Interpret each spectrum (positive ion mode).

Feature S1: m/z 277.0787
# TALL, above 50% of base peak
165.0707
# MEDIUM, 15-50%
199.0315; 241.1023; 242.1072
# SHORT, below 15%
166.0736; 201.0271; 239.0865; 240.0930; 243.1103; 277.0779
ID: Composition C19H14Cl+; not identified further. Class: Triphenyl compounds. tR 5.4 min.

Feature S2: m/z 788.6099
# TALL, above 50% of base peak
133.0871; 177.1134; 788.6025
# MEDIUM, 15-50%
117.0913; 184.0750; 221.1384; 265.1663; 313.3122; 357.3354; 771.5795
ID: Composition C40H86NO13+; not identified further. Class: Organooxygen compounds. tR 10.2 min.

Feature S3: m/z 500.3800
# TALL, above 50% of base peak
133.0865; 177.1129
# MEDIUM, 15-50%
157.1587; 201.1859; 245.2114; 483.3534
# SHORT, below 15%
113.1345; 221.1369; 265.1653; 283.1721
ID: Likely formula C24H50O9 ([M+NH4]+, ion C24H54NO9+). tR 6.6 min.
Candidates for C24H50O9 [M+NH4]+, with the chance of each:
  0.47 CCCCCCCCOCCOCCOCCOCCOCCOCCOCCOCCO
  0.09 CCCCC(CC)COCCOCCOCCOCCOCCOCCOCCOCCO
  0.44 something else

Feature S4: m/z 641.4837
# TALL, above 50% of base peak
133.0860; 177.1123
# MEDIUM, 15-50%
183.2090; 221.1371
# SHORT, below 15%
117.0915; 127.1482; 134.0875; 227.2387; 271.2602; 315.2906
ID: Likely formula C33H68O11 ([M+H]+, ion C33H69O11+). Class: Organooxygen compounds. tR 8.9 min.
Candidates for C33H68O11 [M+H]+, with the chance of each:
  0.38 C13-Alcohol-10-ethoxylate, CCCCCCCCCCCCCOCCOCCOCCOCCOCCOCCOCCOCCOCCOCCO
  0.12 CC(C)CCCCCCCCCCOCCOCCOCCOCCOCCOCCOCCOCCOCCOCCO
  0.50 something else

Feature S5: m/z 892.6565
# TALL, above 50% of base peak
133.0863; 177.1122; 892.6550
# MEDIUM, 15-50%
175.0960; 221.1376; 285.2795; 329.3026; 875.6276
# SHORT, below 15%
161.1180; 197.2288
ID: Likely formula C44H90O16 ([M+NH4]+, ion C44H94NO16+). Class: Organooxygen compounds. tR 9.2 min.
Candidates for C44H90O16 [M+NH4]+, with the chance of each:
  0.14 CCCCCCCCCCCCCCOCCOCCOCCOCCOCCOCCOCCOCCOCCOCCOCCOCCOCCOCCOCCO
  0.86 something else

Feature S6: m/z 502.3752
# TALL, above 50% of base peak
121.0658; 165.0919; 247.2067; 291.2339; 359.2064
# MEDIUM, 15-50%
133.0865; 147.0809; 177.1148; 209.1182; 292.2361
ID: Composition C27H52NO7+; not identified further. tR 8.3 min.

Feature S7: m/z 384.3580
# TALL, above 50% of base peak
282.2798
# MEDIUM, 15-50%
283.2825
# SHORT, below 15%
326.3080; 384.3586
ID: Formula only (level 4): C22H45N3O2, [M+H]+. tR 7.1 min.

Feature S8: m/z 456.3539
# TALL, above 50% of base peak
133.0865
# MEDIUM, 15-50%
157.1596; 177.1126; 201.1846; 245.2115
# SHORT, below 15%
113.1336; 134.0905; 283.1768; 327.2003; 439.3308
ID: Likely formula C22H46O8 ([M+NH4]+, ion C22H50NO8+). Class: Organooxygen compounds. tR 6.5 min.
Candidates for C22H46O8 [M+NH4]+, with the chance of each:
  0.30 CCCCCCCCOCCOCCOCCOCCOCCOCCOCCO
  0.04 CCCCC(CC)COCCOCCOCCOCCOCCOCCOCCO
  0.66 something else

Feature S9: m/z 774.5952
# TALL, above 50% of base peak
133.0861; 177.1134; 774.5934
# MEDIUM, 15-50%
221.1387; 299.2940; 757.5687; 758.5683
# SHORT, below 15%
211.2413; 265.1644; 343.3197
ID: Likely formula C39H80O13 ([M+NH4]+, ion C39H84NO13+). tR 9.7 min.
Candidates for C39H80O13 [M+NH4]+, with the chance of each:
  0.43 CCCCCCCCCCCCCCCOCCOCCOCCOCCOCCOCCOCCOCCOCCOCCOCCOCCO
  0.57 something else

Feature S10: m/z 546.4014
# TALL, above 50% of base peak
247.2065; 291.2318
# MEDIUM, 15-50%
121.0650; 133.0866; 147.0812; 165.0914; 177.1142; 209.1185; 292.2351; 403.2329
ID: Composition C29H56NO8+; not identified further. tR 8.2 min.

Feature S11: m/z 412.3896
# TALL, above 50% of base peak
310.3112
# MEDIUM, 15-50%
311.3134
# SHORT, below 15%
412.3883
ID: Likely formula C24H49N3O2 ([M+H]+, ion C24H50N3O2+). tR 7.8 min.
Candidates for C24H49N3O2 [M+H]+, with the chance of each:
  0.40 N-[2-(2-acetamidoethylamino)ethyl]octadecanamide, CCCCCCCCCCCCCCCCCC(=O)NCCNCCNC(C)=O
  0.60 something else

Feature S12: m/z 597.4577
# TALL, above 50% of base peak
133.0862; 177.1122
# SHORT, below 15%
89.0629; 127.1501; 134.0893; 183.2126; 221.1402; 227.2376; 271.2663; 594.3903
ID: Likely formula C31H64O10 ([M+H]+, ion C31H65O10+). Class: Organooxygen compounds. tR 8.9 min.
Candidates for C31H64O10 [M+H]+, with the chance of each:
  0.44 CCCCCCCCCCCCCOCCOCCOCCOCCOCCOCCOCCOCCOCCO
  0.06 CC(C)CCCCCCCCCCOCCOCCOCCOCCOCCOCCOCCOCCOCCO
  0.03 CCCCCCCCCCC(C)COCCOCCOCCOCCOCCOCCOCCOCCOCCO
  0.03 CCC(C)CCCCCCCCCOCCOCCOCCOCCOCCOCCOCCOCCOCCO (in silico)
  0.44 something else

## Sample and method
Organism listed for the study: Homo sapiens
Acquired on: maXis
Health: no asthma
Material: child mattress dust
Project: Mattress Dust
Keywords: asthma
